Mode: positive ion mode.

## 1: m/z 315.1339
97.0288,0.05 C5H5O2+
109.0286,0.04
127.0390,0.02
136.0620,0.05
137.0665,0.03
139.0502,0.05 C6H7N2O2+
185.0710,0.12 C11H9N2O+
189.0072,0.02
207.0174,0.02
211.0867,0.20 C13H11N2O+
213.0661,0.05 C12H9N2O2+
222.0779,0.02
223.0863,0.02
235.0865,0.06 C15H11N2O+ (loss of C2H8O3)
239.0815,0.21 C14H11N2O2+ (loss of C3H8O2)
247.0866,0.10 C16H11N2O+ (loss of CH8O3)
265.0974,0.07 C16H13N2O2+ (loss of CH6O2)
283.1078,1.00 C16H15N2O3+ (loss of CH4O)
Assignment: Likely formula C17H18N2O4 ([M+H]+, ion C17H19N2O4+). Likely class: Harmala alkaloids. Elutes at 18 s.
Possible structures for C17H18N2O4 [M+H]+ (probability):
  COC(CC(=O)c1nccc2c1[nH]c1ccccc12)C(O)CO (in silico): 0.18
  not listed: 0.82

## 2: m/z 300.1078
61.0291,0.02
69.0342,0.10 C4H5O+
71.0498,0.06 C4H7O+
81.0341,0.02
85.0654,0.02
97.0289,0.29 C5H5O2+
99.0445,0.03
109.0287,0.02
113.0600,0.01
123.0555,0.04
124.0395,1.00 C6H6NO2+
124.0755,0.06 C7H10NO+
127.0391,0.14 C6H7O3+
268.0809,0.05
268.1166,0.03
300.1074,0.27 C13H18NO7+ precursor
Assignment: Composition C13H18NO7+; not identified further. Elutes at 18 s.
Possible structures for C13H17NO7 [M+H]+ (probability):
  COC1OC(COC(=O)c2ccccn2)C(O)C(O)C1O: 0.07
  COC1OC(COC(=O)c2cccnc2)C(O)C(O)C1O (in silico): 0.04
  not listed: 0.89

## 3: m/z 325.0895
69.0339,0.02
81.0340,0.03
97.0287,0.05 C5H5O2+
109.0287,0.12 C6H5O2+
111.0443,0.03
127.0391,0.05 C6H7O3+
149.0210,0.04
149.0706,0.05
167.0320,0.03
176.9684,0.03
181.0466,0.04
199.0590,0.02
201.0069,0.03
205.0469,0.02
293.0630,1.00 C12H14NaO7+ (loss of CH4O)
293.1170,0.02
307.0782,0.21
325.0893,0.67 C13H18NaO8+ precursor
Assignment: Likely formula C13H18O8 ([M+Na]+, ion C13H18NaO8+). Elutes at 18 s.

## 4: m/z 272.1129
61.0291,0.02
69.0341,0.07 C4H5O+
71.0497,0.04 C4H7O+
81.0342,0.02
85.0652,0.02
96.0448,1.00 C5H6NO+
97.0288,0.20 C5H5O2+
99.0444,0.03
109.0289,0.03
110.0604,0.04
127.0392,0.09 C6H7O3+
177.0069,0.01
191.0385,0.01
201.0067,0.01
226.1224,0.02
240.0866,0.11 C11H14NO5+ (loss of CH4O)
254.1022,0.02
272.1125,0.52 C12H18NO6+ precursor
Assignment: Composition C12H18NO6+; not identified further. Elutes at 18 s.
Possible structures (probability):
  COC1OC(C[n+]2cccc(O)c2)C(O)C(O)C1O as [M]+ (in silico): 0.12
  COC1OC(CO)C(O)C(O)C1n1ccc(=O)cc1 as [M+H]+: 0.09
  6-(hydroxymethyl)-2-methoxy-5-pyridin-2-yloxyoxane-3,4-diol, COC1OC(CO)C(Oc2ccccn2)C(O)C1O as [M+H]+: 0.04
  not listed: 0.75

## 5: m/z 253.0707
81.0340,0.47 C5H5O+
109.0288,0.49 C6H5O2+
121.0287,0.26 C7H5O2+
127.0391,0.78 C6H7O3+
130.9821,0.54
144.9974,0.89
147.0442,0.34 C9H7O2+
159.0443,0.33 C10H7O2+ (loss of C2H6O4)
161.0597,0.92 C10H9O2+ (loss of C2H4O4)
175.0393,0.44 C10H7O3+ (loss of C2H6O3)
177.0546,0.39 C10H9O3+ (loss of C2H4O3)
189.0547,0.67 C11H9O3+ (loss of CH2O2 + H2O)
193.0495,0.37 C10H9O4+ (loss of C2H4O2)
205.0496,0.62 C11H9O4+ (loss of CH4O2)
207.0655,0.42 C11H11O4+ (loss of CH2O2)
217.0502,0.43 C12H9O4+ (loss of 2 H2O)
235.0602,1.00 C12H11O5+ (loss of H2O)
253.0689,0.44 C12H13O6+ precursor
Assignment: Composition C12H13O6+; not identified further. Elutes at 19 s.

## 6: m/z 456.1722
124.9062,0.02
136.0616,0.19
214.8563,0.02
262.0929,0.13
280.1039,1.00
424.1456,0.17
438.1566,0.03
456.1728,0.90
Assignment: No annotation. Elutes at 19 s.

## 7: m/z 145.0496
53.0393,0.05 C4H5+ (loss of C2H4O4)
55.0185,0.05 C3H3O+ (loss of C3H6O3)
55.0549,0.01
57.0342,0.05 C3H5O+ (loss of C3H4O3)
59.9411,0.03
69.0341,0.01
71.0498,0.44 C4H7O+ (loss of C2H2O3)
81.0340,0.12 C5H5O+ (loss of CH2O2 + H2O)
85.0289,0.04 C4H5O2+ (loss of C2H4O2)
99.0444,1.00 C5H7O2+ (loss of CH2O2)
100.9672,0.01
117.9697,0.02
127.0391,0.19 C6H7O3+ (loss of H2O)
132.9568,0.01
133.9648,0.01
145.0496,0.13 C6H9O4+ precursor
Assignment: Composition C6H9O4+; not identified further. Possibly formed in the source. Elutes at 19 s.

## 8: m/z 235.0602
81.0340,1.00 C5H5O+
105.0703,0.12 C8H9+
109.0287,0.82 C6H5O2+
116.9666,0.14
121.0283,0.10 C7H5O2+
130.9820,0.23
144.9976,0.19
147.0443,0.26 C9H7O2+ (loss of C3H4O3)
161.0599,0.45 C10H9O2+ (loss of C2H2O3)
165.0029,0.15
172.9924,0.19
175.0392,0.60 C10H7O3+ (loss of C2H4O2)
177.0545,0.13 C10H9O3+ (loss of C2H2O2)
189.0544,0.31 C11H9O3+ (loss of CH2O2)
195.0139,0.11
205.0495,0.20 C11H9O4+ (loss of CH2O)
217.0494,0.16 C12H9O4+ (loss of H2O)
235.0601,0.16 C12H11O5+ precursor
Assignment: Composition C12H11O5+; not identified further. Co-elutes with scan 5, which gives this ion as a fragment: possibly formed in the source. Elutes at 20 s.

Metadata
Organisms in the study include: Botrytis cinerea, Bacillus subtilis
Acquired on: Q Exactive HF
Sample: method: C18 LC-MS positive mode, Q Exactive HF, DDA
Project: Botrytis-Bacillus - Interaction
Tags: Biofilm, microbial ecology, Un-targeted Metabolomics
